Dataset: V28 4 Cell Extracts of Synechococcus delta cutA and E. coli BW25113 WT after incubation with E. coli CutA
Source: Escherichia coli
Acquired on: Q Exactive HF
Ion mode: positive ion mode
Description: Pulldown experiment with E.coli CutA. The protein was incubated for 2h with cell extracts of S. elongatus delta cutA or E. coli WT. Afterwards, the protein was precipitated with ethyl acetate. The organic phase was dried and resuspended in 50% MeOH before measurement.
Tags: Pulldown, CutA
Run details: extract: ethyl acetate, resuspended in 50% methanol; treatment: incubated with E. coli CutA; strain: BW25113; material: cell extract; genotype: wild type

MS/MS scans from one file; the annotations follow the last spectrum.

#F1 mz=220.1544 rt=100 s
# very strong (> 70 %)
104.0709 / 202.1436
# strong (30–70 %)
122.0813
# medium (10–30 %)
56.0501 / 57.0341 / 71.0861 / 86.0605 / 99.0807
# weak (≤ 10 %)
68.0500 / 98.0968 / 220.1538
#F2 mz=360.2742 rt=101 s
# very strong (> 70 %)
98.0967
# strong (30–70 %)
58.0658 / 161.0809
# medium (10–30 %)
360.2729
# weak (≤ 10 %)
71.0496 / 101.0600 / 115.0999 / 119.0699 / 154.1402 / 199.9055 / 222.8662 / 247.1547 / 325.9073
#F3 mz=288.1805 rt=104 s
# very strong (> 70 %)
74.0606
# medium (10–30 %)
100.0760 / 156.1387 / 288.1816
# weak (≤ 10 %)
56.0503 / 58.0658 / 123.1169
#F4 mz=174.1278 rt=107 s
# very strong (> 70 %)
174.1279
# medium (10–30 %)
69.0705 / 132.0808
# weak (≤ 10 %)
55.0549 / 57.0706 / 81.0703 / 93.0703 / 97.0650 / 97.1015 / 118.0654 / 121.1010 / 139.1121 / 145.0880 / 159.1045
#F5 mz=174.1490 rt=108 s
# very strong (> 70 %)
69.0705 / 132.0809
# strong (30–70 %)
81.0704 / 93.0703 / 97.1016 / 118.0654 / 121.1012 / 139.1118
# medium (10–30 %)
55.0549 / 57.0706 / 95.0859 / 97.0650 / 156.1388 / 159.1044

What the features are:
F1 (220.1544): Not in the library, but it fragments like hexanoylhomoserine (CCCCCC(=O)NC(CCO)C(=O)O) offset by +2.0157 = +H2. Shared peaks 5, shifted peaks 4. That gives C10H21NO4 ([M+H]+). Treat the relationship as a lead only.
Fragment ions: 56.0501 = C3H6N+ (loss of C7H16O4); 71.0861 = C5H11+ (loss of C5H11NO4); 99.0807 = C6H11O+ (loss of C4H11NO3); 104.0709 = C4H10NO2+ (loss of C6H12O2); 122.0813 = C4H12NO3+ (loss of C6H10O); 202.1436 = C10H20NO3+ (loss of H2O); 220.1538 = precursor
F2 (360.2742): Ion formula probably C19H38NO5+.
Fragment ions: 58.0658 = C3H8N+; 71.0496 = C4H7O+; 98.0967 = C6H12N+; 101.0600 = C5H9O2+; 119.0699 = C5H11O3+; 161.0809 = C7H13O4+ (loss of C12H25NO); 247.1547 = C12H23O5+ (loss of C7H15N); 360.2729 = precursor
F3 (288.1805): Ion C14H26NO5+, likely [M+H]+ of C14H25NO5; structure open.
Structure candidates for C14H25NO5 [M+H]+, most likely first: COC(=O)CCC(=O)OC1CC(C)(C)N(O)C(C)(C)C1 (0.16); CC1(C)CC(OC(=O)CCCC(=O)O)CC(C)(C)N1O (in silico) (0.11); CC(CC(=O)O)C(=O)OC1CC(C)(C)N(O)C(C)(C)C1 (0.04); other (0.69)
Fragment ions: 56.0503 = C3H6N+; 58.0658 = C3H8N+; 74.0606 = C3H8NO+; 100.0760 = C5H10NO+ (loss of C9H16O4); 123.1169 = C9H15+ (loss of C5H11NO5); 156.1387 = C9H18NO+ (loss of C5H8O4); 288.1816 = precursor
F4 (174.1278): Ion C12H16N+, likely [M+H]+ of C12H15N; structure open. Confidence 0.93.
Structure candidates for C12H15N [M+H]+, most likely first: 2,2,4-Trimethyl-1,2-dihydroquinoline, CC1=CC(C)(C)Nc2ccccc21 (0.22); other (0.78)
Fragment ions: 55.0549 = C4H7+ (loss of C8H9N); 57.0706 = C4H9+ (loss of C8H7N); 69.0705 = C5H9+ (loss of C7H7N); 81.0703 = C6H9+ (loss of C6H7N); 93.0703 = C7H9+ (loss of C5H7N); 97.1015 = C7H13+ (loss of C5H3N); 118.0654 = C8H8N+ (loss of C4H8); 121.1010 = C9H13+ (loss of C3H3N); 132.0808 = C9H10N+ (loss of C3H6); 159.1045 = C11H13N+•; 174.1279 = precursor
F5 (174.1490): Ion formula C9H20NO2+; adduct and structure open.
Fragment ions: 55.0549 = C4H7+ (loss of C5H13NO2); 57.0706 = C4H9+ (loss of C5H11NO2); 69.0705 = C5H9+ (loss of C4H11NO2); 81.0704 = C6H9+ (loss of C3H11NO2); 93.0703 = C7H9+ (loss of C2H11NO2); 95.0859 = C7H11+ (loss of C2H9NO2); 97.0650 = C6H9O+ (loss of C3H11NO); 97.1016 = C7H13+ (loss of C2H7NO2); 121.1012 = C9H13+ (loss of 2 H2O + NH3); 139.1118 = C9H15O+ (loss of H2O + NH3); 156.1388 = C9H18NO+ (loss of H2O)
